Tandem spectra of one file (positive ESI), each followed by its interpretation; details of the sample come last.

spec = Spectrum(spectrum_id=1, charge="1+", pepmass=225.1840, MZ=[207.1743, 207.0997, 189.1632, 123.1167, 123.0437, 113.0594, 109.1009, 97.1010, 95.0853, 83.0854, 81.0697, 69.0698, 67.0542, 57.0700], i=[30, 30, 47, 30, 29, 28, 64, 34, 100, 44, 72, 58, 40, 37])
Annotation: The ion is C14H25O2+. tR 0.2 min.
Fragment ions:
  m/z 57.0700 C4H9+
  m/z 67.0542 C5H7+
  m/z 69.0698 C5H9+
  m/z 81.0697 C6H9+
  m/z 83.0854 C6H11+
  m/z 95.0853 C7H11+
  m/z 97.1010 C7H13+
  m/z 109.1009 C8H13+
  m/z 113.0594 C6H9O2+
  m/z 123.1167 C9H15+
  m/z 189.1632 C14H21+
  m/z 207.1743 C14H23O+

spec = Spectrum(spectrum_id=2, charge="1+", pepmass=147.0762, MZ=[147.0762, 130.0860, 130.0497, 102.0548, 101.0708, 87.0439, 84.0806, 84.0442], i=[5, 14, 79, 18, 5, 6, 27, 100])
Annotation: Glutamine, C5H10N2O3, [M+H]+, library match (level 2). SMILES N=C(O)CCC(N)C(=O)O. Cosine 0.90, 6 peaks. tR 0.3 min.
Fragment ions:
  m/z 84.0442 C4H6NO+
  m/z 101.0708 C4H9N2O+
  m/z 102.0548 C4H8NO2+
  m/z 130.0497 C5H8NO3+
  m/z 147.0762 C5H11N2O3+ (precursor)

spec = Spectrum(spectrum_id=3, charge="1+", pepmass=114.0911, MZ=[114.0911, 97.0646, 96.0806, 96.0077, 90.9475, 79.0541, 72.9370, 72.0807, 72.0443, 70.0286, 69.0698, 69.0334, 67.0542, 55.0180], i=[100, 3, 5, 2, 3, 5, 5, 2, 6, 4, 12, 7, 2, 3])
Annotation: The ion is C6H12NO+. tR 0.3 min.
Fragment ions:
  m/z 55.0180 C3H3O+
  m/z 67.0542 C5H7+
  m/z 69.0334 C4H5O+
  m/z 69.0698 C5H9+
  m/z 70.0286 C3H4NO+
  m/z 72.0443 C3H6NO+
  m/z 72.0807 C4H10N+
  m/z 79.0541 C6H7+
  m/z 96.0806 C6H10N+
  m/z 97.0646 C6H9O+
  m/z 114.0911 C6H12NO+ (precursor)

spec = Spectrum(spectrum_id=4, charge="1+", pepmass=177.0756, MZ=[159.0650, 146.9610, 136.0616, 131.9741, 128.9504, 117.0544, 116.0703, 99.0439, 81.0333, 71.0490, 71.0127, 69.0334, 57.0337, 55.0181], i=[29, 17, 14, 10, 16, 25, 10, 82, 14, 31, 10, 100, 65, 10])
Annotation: The ion is C7H13O5+. tR 0.4 min.
Fragment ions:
  m/z 55.0181 C3H3O+
  m/z 57.0337 C3H5O+
  m/z 69.0334 C4H5O+
  m/z 71.0127 C3H3O2+
  m/z 71.0490 C4H7O+
  m/z 81.0333 C5H5O+
  m/z 99.0439 C5H7O2+
  m/z 117.0544 C5H9O3+
  m/z 159.0650 C7H11O4+

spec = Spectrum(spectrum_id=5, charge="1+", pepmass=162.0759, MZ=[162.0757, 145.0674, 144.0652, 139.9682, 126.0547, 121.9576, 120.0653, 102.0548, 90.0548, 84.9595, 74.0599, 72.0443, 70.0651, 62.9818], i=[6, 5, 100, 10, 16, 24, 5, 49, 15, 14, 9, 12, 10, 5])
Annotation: Likely formula C6H11NO4 ([M+H]+, ion C6H12NO4+). tR 0.4 min.
Fragment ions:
  m/z 70.0651 C4H8N+
  m/z 72.0443 C3H6NO+
  m/z 74.0599 C3H8NO+
  m/z 90.0548 C3H8NO2+
  m/z 102.0548 C4H8NO2+
  m/z 120.0653 C4H10NO3+
  m/z 126.0547 C6H8NO2+
  m/z 144.0652 C6H10NO3+
  m/z 162.0757 C6H12NO4+ (precursor)

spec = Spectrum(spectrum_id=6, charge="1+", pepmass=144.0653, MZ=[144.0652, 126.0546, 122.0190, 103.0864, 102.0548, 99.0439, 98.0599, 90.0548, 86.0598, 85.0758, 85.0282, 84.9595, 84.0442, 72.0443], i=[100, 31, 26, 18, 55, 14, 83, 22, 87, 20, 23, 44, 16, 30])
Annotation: The ion is C6H10NO3+. tR 0.4 min.
Fragment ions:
  m/z 72.0443 C3H6NO+
  m/z 84.0442 C4H6NO+
  m/z 85.0282 C4H5O2+
  m/z 86.0598 C4H8NO+
  m/z 90.0548 C3H8NO2+
  m/z 98.0599 C5H8NO+
  m/z 99.0439 C5H7O2+
  m/z 102.0548 C4H8NO2+
  m/z 126.0546 C6H8NO2+
  m/z 144.0652 C6H10NO3+ (precursor)

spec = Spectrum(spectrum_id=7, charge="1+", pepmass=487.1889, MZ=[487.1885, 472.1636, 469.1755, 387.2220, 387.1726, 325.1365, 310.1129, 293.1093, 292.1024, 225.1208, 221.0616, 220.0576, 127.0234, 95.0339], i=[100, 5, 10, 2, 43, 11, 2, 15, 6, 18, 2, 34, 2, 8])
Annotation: Likely formula C19H32N2O11 ([M+Na]+, ion C19H32N2NaO11+). tR 0.4 min.
Fragment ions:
  m/z 95.0339 C2H7O4+
  m/z 127.0234 C2H7O6+
  m/z 220.0576 C9H11NNaO4+
  m/z 225.1208 C9H18N2NaO3+
  m/z 292.1024 C11H18NO8+
  m/z 293.1093 C12H18N2NaO5+
  m/z 310.1129 C11H20NO9+
  m/z 325.1365 C13H22N2NaO6+
  m/z 387.1726 C15H28N2NaO8+
  m/z 487.1885 C19H32N2NaO11+ (precursor)

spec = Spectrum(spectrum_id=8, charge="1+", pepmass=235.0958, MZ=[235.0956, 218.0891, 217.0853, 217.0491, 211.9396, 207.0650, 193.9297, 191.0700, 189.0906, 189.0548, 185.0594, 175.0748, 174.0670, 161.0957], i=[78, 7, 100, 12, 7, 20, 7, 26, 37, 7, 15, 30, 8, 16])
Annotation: Likely formula C13H14O4 ([M+H]+, ion C13H15O4+). tR 0.4 min.
Fragment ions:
  m/z 161.0957 C11H13O+
  m/z 175.0748 C11H11O2+
  m/z 185.0594 C12H9O2+
  m/z 189.0548 C11H9O3+
  m/z 189.0906 C12H13O2+
  m/z 191.0700 C11H11O3+
  m/z 207.0650 C11H11O4+
  m/z 217.0853 C13H13O3+
  m/z 235.0956 C13H15O4+ (precursor)

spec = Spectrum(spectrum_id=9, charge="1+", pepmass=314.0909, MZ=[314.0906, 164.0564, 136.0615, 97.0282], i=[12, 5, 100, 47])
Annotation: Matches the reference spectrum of 5'-Deoxy-5'-(methylsulfinyl)adenosine. Formula C11H15N5O4S, ion [M+H]+, structure CS(=O)CC1OC(n2cnc3c(N)ncnc32)C(O)C1O. Class: 5'-deoxyribonucleosides. tR 0.4 min.
Fragment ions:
  m/z 97.0282 C5H5O2+
  m/z 136.0615 C5H6N5+ protonated adenine
  m/z 164.0564 C6H6N5O+
  m/z 314.0906 C11H16N5O4S+ (precursor)

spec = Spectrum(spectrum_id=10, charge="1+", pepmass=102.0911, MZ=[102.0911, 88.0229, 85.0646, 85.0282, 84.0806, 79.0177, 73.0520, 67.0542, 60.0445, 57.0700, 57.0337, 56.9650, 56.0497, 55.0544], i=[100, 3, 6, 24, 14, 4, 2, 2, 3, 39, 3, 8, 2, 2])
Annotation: The ion is C5H12NO+. tR 0.4 min.
Fragment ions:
  m/z 55.0544 C4H7+
  m/z 56.0497 C3H6N+
  m/z 57.0337 C3H5O+
  m/z 57.0700 C4H9+
  m/z 60.0445 C2H6NO+
  m/z 67.0542 C5H7+
  m/z 84.0806 C5H10N+
  m/z 85.0646 C5H9O+
  m/z 102.0911 C5H12NO+ (precursor)

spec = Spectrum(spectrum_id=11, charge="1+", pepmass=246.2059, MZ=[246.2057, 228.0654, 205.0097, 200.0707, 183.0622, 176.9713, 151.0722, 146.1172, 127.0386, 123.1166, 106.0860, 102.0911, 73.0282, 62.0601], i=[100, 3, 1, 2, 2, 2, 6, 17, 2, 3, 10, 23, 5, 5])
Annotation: The ion is C13H28NO3+. tR 0.5 min.
Fragment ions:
  m/z 62.0601 C2H8NO+
  m/z 73.0282 C3H5O2+
  m/z 102.0911 C5H12NO+
  m/z 106.0860 C4H12NO2+
  m/z 123.1166 C9H15+
  m/z 146.1172 C7H16NO2+
  m/z 246.2057 C13H28NO3+ (precursor)

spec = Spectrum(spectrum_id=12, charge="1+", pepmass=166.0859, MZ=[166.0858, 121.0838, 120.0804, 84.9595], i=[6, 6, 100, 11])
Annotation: Level 2: Phenylalanine | C9H11NO2 | [M+H]+ | NC(Cc1ccccc1)C(=O)O. Belongs to Organic acids and derivatives / Carboxylic acids and derivatives. tR 0.5 min.
Fragment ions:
  m/z 120.0804 C8H10N+
  m/z 166.0858 C9H12NO2+ (precursor)

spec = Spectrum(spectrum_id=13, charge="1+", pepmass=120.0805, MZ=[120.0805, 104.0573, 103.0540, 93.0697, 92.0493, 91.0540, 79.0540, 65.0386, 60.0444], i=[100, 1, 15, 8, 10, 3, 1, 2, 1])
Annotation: The ion is C8H10N+. May be an in-source fragment. tR 0.5 min.
Fragment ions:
  m/z 65.0386 C5H5+
  m/z 79.0540 C6H7+
  m/z 91.0540 C7H7+
  m/z 92.0493 C6H6N+
  m/z 93.0697 C7H9+
  m/z 103.0540 C8H7+
  m/z 120.0805 C8H10N+ (precursor)

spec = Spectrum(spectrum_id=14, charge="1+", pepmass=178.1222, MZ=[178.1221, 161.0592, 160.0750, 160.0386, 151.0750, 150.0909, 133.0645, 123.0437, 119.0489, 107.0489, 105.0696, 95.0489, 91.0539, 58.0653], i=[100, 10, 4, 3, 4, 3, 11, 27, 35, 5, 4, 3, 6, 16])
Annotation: The ion is C11H16NO+. tR 0.5 min.
Fragment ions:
  m/z 58.0653 C3H8N+
  m/z 91.0539 C7H7+
  m/z 95.0489 C6H7O+
  m/z 105.0696 C8H9+
  m/z 107.0489 C7H7O+
  m/z 119.0489 C8H7O+
  m/z 133.0645 C9H9O+
  m/z 150.0909 C9H12NO+
  m/z 178.1221 C11H16NO+ (precursor)
Possible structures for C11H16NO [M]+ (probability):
  0.25 (2-formylphenyl)methyl-trimethylazanium, C[N+](C)(C)Cc1ccccc1C=O
  0.04 trimethyl(phenacyl)azanium, C[N+](C)(C)CC(=O)c1ccccc1
  0.03 (3-formylphenyl)methyl-trimethylazanium, C[N+](C)(C)Cc1cccc(C=O)c1
  0.68 other

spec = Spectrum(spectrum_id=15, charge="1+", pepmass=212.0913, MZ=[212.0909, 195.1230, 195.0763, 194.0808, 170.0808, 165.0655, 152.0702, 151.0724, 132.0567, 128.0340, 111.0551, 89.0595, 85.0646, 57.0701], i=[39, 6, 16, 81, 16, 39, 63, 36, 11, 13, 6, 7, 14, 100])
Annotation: The ion is C10H14NO4+. tR 0.6 min.
Fragment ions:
  m/z 57.0701 C4H9+
  m/z 85.0646 C5H9O+
  m/z 89.0595 C4H9O2+
  m/z 128.0340 C5H6NO3+
  m/z 132.0567 C9H8O+•
  m/z 152.0702 C8H10NO2+
  m/z 170.0808 C8H12NO3+
  m/z 194.0808 C10H12NO3+
  m/z 212.0909 C10H14NO4+ (precursor)

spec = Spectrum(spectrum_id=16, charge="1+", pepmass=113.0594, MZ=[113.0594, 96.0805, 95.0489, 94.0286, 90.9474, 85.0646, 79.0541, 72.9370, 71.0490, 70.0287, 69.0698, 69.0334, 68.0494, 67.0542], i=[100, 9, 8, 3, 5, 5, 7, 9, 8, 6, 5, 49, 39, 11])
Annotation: The ion is C6H9O2+. tR 0.6 min.
Fragment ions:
  m/z 67.0542 C5H7+
  m/z 69.0334 C4H5O+
  m/z 69.0698 C5H9+
  m/z 71.0490 C4H7O+
  m/z 85.0646 C5H9O+
  m/z 95.0489 C6H7O+
  m/z 113.0594 C6H9O2+ (precursor)
Possible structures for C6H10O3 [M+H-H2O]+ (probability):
  0.14 (Hydroxyethyl)methacrylate, C=C(C)C(=O)OCCO
  0.86 other

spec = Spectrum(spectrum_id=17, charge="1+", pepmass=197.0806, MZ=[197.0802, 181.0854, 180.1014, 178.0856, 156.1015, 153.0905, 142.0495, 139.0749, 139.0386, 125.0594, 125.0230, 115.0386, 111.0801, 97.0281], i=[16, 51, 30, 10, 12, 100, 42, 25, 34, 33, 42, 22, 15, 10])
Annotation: The ion is C10H13O4+. tR 0.6 min.
Fragment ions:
  m/z 97.0281 C5H5O2+
  m/z 111.0801 C7H11O+
  m/z 115.0386 C5H7O3+
  m/z 125.0230 C6H5O3+
  m/z 125.0594 C7H9O2+
  m/z 139.0386 C7H7O3+
  m/z 139.0749 C8H11O2+
  m/z 153.0905 C9H13O2+
  m/z 197.0802 C10H13O4+ (precursor)

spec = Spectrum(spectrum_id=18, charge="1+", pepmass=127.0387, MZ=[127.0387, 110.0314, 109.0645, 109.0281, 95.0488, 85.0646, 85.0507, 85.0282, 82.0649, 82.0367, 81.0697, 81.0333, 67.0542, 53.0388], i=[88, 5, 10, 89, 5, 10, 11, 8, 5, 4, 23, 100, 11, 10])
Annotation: The ion is C6H7O3+. tR 0.6 min.
Fragment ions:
  m/z 53.0388 C4H5+
  m/z 81.0333 C5H5O+
  m/z 85.0282 C4H5O2+
  m/z 109.0281 C6H5O2+
  m/z 127.0387 C6H7O3+ (precursor)

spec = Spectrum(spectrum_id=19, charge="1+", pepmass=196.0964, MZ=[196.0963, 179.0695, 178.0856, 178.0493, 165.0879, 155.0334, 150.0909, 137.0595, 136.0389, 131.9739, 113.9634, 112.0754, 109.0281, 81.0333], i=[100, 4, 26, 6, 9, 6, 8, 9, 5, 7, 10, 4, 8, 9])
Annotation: The ion is C10H14NO3+. tR 0.6 min.
Fragment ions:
  m/z 81.0333 C5H5O+
  m/z 109.0281 C6H5O2+
  m/z 112.0754 C6H10NO+
  m/z 136.0389 C7H6NO2+
  m/z 137.0595 C8H9O2+
  m/z 150.0909 C9H12NO+
  m/z 178.0856 C10H12NO2+
  m/z 179.0695 C10H11O3+
  m/z 196.0963 C10H14NO3+ (precursor)

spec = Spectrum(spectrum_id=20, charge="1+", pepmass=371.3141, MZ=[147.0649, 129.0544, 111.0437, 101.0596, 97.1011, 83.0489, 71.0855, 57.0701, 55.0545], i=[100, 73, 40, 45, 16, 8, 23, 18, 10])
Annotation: [M+H]+ of C22H42O4. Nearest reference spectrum Di(2-ethylhexyl) adipate, C(CC)CC(CC)COC(=O)CCCCC(=O)OCC(CC)CCCC; the fit is partial, so an isomer is as likely. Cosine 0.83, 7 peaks. tR 0.7 min.
Fragment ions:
  m/z 55.0545 C4H7+
  m/z 57.0701 C4H9+
  m/z 71.0855 C5H11+
  m/z 101.0596 C5H9O2+
  m/z 111.0437 C6H7O2+
  m/z 129.0544 C6H9O3+
  m/z 147.0649 C6H11O4+

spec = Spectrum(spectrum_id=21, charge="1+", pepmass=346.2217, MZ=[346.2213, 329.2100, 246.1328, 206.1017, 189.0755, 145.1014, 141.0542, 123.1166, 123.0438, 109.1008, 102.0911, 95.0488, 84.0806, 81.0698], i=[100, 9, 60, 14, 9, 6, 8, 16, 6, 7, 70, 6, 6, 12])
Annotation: Likely formula C17H31NO6 ([M+H]+, ion C17H32NO6+). tR 0.7 min.
Fragment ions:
  m/z 81.0698 C6H9+
  m/z 84.0806 C5H10N+
  m/z 95.0488 C6H7O+
  m/z 102.0911 C5H12NO+
  m/z 109.1008 C8H13+
  m/z 123.0438 C7H7O2+
  m/z 123.1166 C9H15+
  m/z 141.0542 C7H9O3+
  m/z 145.1014 C11H13+
  m/z 189.0755 C8H13O5+
  m/z 206.1017 C8H16NO5+
  m/z 246.1328 C11H20NO5+
  m/z 346.2213 C17H32NO6+ (precursor)
Possible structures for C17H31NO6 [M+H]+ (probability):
  0.16 CC1(C)CC(O)CC(C)(C)N1CCOC(=O)CCC(=O)OCCO (in silico)
  0.03 COC(=O)CC(OCCN1C(C)(C)CC(O)CC1(C)C)C(=O)OC
  0.81 other

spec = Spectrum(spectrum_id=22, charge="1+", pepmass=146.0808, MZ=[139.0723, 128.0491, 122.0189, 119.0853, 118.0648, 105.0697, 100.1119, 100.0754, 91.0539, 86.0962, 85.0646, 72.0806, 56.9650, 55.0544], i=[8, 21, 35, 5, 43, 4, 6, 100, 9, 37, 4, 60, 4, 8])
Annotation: Likely formula C6H11NO3 ([M+H]+, ion C6H12NO3+). Class: Carboxylic acids and derivatives. tR 0.7 min.
Fragment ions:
  m/z 55.0544 C4H7+
  m/z 72.0806 C4H10N+
  m/z 85.0646 C5H9O+
  m/z 100.0754 C5H10NO+
Possible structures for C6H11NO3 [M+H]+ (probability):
  0.48 2-formamido-3-methylbutanoic acid, CC(C)C(NC=O)C(=O)O
  0.52 other

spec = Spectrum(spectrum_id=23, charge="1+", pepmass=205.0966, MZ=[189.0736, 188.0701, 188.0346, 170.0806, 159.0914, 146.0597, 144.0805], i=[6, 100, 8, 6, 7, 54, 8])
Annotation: [M+H]+, C11H12N2O2, c1[nH]c2ccccc2c1CC(N)C(=O)O, Tryptophan [level 2] The spectrum does not separate it from O=C(O)CNCc1c[nH]c2ccccc12. Compound class: Organoheterocyclic compounds > Indoles and derivatives. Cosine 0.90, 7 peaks. tR 0.8 min.
Fragment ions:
  m/z 144.0805 C10H10N+
  m/z 146.0597 C9H8NO+
  m/z 159.0914 C10H11N2+
  m/z 188.0701 C11H10NO2+

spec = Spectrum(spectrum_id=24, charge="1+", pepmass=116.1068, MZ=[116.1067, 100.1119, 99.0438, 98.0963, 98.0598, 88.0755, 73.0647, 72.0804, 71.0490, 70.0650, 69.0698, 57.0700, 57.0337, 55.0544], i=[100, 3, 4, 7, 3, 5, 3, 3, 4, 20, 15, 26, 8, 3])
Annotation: The ion is C6H14NO+. tR 0.8 min.
Fragment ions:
  m/z 55.0544 C4H7+
  m/z 57.0337 C3H5O+
  m/z 57.0700 C4H9+
  m/z 69.0698 C5H9+
  m/z 70.0650 C4H8N+
  m/z 71.0490 C4H7O+
  m/z 72.0804 C4H10N+
  m/z 73.0647 C4H9O+
  m/z 88.0755 C4H10NO+
  m/z 98.0963 C6H12N+
  m/z 116.1067 C6H14NO+ (precursor)

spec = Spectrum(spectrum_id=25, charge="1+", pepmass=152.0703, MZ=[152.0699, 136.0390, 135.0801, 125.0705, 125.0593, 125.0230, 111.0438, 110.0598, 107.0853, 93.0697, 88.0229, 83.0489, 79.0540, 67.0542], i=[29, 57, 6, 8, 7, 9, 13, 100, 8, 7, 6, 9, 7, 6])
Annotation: The ion is C8H10NO2+. tR 0.8 min.
Fragment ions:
  m/z 67.0542 C5H7+
  m/z 79.0540 C6H7+
  m/z 83.0489 C5H7O+
  m/z 93.0697 C7H9+
  m/z 110.0598 C6H8NO+
  m/z 111.0438 C6H7O2+
  m/z 125.0593 C7H9O2+
  m/z 136.0390 C7H6NO2+
  m/z 152.0699 C8H10NO2+ (precursor)

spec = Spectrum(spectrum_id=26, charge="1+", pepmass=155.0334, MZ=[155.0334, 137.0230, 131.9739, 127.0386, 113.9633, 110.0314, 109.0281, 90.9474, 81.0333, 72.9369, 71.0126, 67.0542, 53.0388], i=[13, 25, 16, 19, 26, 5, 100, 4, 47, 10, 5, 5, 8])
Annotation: The ion is C7H7O4+. tR 0.8 min.
Fragment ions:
  m/z 53.0388 C4H5+
  m/z 67.0542 C5H7+
  m/z 71.0126 C3H3O2+
  m/z 81.0333 C5H5O+
  m/z 109.0281 C6H5O2+
  m/z 127.0386 C6H7O3+
  m/z 137.0230 C7H5O3+
  m/z 155.0334 C7H7O4+ (precursor)

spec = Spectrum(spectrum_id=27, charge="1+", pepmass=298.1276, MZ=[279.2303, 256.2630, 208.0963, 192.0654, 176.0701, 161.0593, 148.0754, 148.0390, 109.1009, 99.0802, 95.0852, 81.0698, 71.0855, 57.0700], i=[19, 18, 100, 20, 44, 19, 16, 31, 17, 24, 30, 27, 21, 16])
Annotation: Best ion formula, uncertain: C14H20NO6+. tR 1.0 min.
Fragment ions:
  m/z 57.0700 C4H9+
  m/z 71.0855 C5H11+
  m/z 81.0698 C6H9+
  m/z 95.0852 C7H11+
  m/z 99.0802 C6H11O+
  m/z 109.1009 C8H13+
  m/z 148.0390 C8H6NO2+
  m/z 148.0754 C9H10NO+
  m/z 161.0593 C10H9O2+
  m/z 176.0701 C10H10NO2+
  m/z 192.0654 C10H10NO3+
  m/z 208.0963 C11H14NO3+
Possible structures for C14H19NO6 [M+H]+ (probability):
  0.11 Triticone E, CCC=C1C=CC(=O)C(O)C12C(=O)N(OC)C(C)(O)C2O
  0.89 other

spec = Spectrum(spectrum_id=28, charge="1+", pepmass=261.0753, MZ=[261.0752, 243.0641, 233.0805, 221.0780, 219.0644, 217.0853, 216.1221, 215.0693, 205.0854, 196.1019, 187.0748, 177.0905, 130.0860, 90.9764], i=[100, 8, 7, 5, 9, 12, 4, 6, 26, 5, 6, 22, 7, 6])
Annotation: The ion is C14H13O5+. May be an in-source fragment. tR 1.0 min.
Fragment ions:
  m/z 177.0905 C11H13O2+
  m/z 187.0748 C12H11O2+
  m/z 205.0854 C12H13O3+
  m/z 215.0693 C13H11O3+
  m/z 217.0853 C13H13O3+
  m/z 219.0644 C12H11O4+
  m/z 233.0805 C13H13O4+
  m/z 243.0641 C14H11O4+
  m/z 261.0752 C14H13O5+ (precursor)

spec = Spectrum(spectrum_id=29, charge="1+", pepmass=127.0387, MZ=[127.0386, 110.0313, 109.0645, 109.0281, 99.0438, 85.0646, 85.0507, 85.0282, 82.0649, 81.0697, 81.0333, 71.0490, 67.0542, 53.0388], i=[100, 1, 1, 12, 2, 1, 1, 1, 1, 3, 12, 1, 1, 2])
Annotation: The ion is C6H7O3+. tR 1.0 min.
Fragment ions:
  m/z 53.0388 C4H5+
  m/z 71.0490 C4H7O+
  m/z 81.0333 C5H5O+
  m/z 85.0282 C4H5O2+
  m/z 99.0438 C5H7O2+
  m/z 109.0281 C6H5O2+
  m/z 127.0386 C6H7O3+ (precursor)

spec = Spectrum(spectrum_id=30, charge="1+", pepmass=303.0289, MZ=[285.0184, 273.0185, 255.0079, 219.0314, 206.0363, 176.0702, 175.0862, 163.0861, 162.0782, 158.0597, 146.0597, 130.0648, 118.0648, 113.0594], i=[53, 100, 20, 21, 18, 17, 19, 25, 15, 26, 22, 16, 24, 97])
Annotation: Likely formula C12H12Cl2N2O3 ([M+H]+, ion C12H13Cl2N2O3+). tR 1.0 min.
Fragment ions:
  m/z 113.0594 C6H9O2+
  m/z 118.0648 C8H8N+
  m/z 130.0648 C9H8N+
  m/z 146.0597 C9H8NO+
  m/z 158.0597 C10H8NO+
  m/z 162.0782 C9H10N2O+•
  m/z 163.0861 C9H11N2O+
  m/z 175.0862 C10H11N2O+
  m/z 176.0702 C10H10NO2+
  m/z 206.0363 C11H9ClNO+
  m/z 219.0314 C11H8ClN2O+
  m/z 255.0079 C11H9Cl2N2O+
  m/z 273.0185 C11H11Cl2N2O2+
  m/z 285.0184 C12H11Cl2N2O2+

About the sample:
Organism or sample type: Alternaria
Acquired on: Q Exactive
Method: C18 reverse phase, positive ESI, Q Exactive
Extract: ethyl acetate
Time: 3 weeks
Material: fungal culture extract
Title: Chemical and Genetic Fungal Diversity
